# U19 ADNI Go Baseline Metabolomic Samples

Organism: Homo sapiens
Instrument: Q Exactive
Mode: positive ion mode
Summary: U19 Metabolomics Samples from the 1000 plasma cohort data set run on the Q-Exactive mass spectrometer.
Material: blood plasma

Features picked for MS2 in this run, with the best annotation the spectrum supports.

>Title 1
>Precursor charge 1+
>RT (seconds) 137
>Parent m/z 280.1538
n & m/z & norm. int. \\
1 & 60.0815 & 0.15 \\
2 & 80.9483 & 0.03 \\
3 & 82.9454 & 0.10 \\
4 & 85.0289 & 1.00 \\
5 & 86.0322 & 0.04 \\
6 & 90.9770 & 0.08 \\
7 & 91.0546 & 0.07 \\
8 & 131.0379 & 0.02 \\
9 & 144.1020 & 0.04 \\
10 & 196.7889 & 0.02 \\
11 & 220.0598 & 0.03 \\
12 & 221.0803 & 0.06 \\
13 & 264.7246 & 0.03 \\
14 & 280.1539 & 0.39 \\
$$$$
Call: Composition C15H22NO4+; not identified further. Class: Fatty Acyls.
Peak assignments: m/z 280.1539 C15H22NO4+ precursor | m/z 221.0803 C12H13O4+ (C3H9N lost) | m/z 144.1020 C7H14NO2+ | m/z 91.0546 C7H7+ | m/z 85.0289 C4H5O2+ | m/z 60.0815 C3H10N+

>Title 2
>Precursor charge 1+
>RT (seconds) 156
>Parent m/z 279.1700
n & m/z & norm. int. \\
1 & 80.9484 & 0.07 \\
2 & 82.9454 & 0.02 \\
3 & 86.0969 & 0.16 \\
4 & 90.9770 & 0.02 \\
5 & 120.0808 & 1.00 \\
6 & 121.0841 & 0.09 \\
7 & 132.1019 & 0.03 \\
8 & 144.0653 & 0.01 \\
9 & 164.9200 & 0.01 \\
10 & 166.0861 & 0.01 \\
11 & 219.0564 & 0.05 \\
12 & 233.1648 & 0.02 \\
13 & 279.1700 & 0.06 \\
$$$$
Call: [M+H]+ of H-Phe-Leu-OH (C15H22N2O3); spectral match. CC(C)CC(NC(=O)C(N)Cc1ccccc1)C(=O)O The isomer Phenylalanylisoleucine (CCC(C)C(NC(=O)C(N)Cc1ccccc1)C(=O)O) fits about as well. Compound class: Organic acids and derivatives > Carboxylic acids and derivatives.
Peak assignments: m/z 279.1700 C15H23N2O3+ precursor | m/z 233.1648 C14H21N2O+ (CH2O2 lost) | m/z 132.1019 C6H14NO2+ | m/z 120.0808 C8H10N+ | m/z 86.0969 C5H12N+

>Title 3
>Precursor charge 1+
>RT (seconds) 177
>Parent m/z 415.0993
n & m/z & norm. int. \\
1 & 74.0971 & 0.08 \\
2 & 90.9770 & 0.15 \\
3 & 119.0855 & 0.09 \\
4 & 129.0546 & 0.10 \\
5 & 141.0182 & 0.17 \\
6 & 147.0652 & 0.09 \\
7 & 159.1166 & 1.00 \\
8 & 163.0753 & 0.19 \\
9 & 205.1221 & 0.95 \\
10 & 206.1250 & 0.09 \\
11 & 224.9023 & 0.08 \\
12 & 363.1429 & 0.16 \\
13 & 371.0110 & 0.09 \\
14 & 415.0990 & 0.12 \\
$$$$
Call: Likely formula C19H20O9 ([M+Na]+, ion C19H20NaO9+). Another ion of the same compound would help confirm this.
Peak assignments: m/z 415.0990 C19H20NaO9+ precursor | m/z 205.1221 C13H17O2+ | m/z 163.0753 C10H11O2+ | m/z 159.1166 C12H15+ | m/z 147.0652 C6H11O4+ | m/z 141.0182 C6H5O4+ | m/z 129.0546 C6H9O3+ | m/z 119.0855 C9H11+

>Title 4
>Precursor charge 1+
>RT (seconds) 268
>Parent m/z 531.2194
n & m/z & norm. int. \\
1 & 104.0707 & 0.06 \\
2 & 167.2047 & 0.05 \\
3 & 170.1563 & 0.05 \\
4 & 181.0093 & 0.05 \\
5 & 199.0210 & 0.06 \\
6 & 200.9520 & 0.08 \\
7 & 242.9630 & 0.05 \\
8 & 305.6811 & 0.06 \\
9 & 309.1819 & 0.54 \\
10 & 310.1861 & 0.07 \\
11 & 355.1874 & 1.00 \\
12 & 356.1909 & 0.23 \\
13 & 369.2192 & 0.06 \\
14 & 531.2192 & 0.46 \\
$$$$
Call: Composition C26H36NaO10+; not identified further. Another ion of the same compound would help confirm this.
Peak assignments: m/z 531.2192 C26H36NaO10+ precursor | m/z 355.1874 C20H28NaO4+ | m/z 309.1819 C19H26NaO2+ | m/z 199.0210 C6H8NaO6+

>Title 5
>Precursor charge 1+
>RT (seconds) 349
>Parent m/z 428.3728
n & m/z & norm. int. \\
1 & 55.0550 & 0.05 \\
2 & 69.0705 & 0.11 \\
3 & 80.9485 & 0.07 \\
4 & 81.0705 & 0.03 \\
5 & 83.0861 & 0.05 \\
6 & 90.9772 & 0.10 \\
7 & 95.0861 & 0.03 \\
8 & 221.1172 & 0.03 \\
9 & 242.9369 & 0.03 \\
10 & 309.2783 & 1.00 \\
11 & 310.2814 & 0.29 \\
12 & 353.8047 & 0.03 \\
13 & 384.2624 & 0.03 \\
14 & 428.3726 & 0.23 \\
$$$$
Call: Composition C25H50NO4+; not identified further.
Peak assignments: m/z 428.3726 C25H50NO4+ precursor | m/z 309.2783 C20H37O2+ | m/z 83.0861 C6H11+ | m/z 69.0705 C5H9+ | m/z 55.0550 C4H7+
Structure candidates for C25H50NO4 [M]+, most likely first: CCCCCCCCC=CCCCCCCCC(=O)OCC[N+](C)(CCO)CCO (0.21) | CCCCCCCCC=CCCCCCCCC(=O)OCC[N+](C)(C)CC(O)CO (0.04) | not listed (0.75)
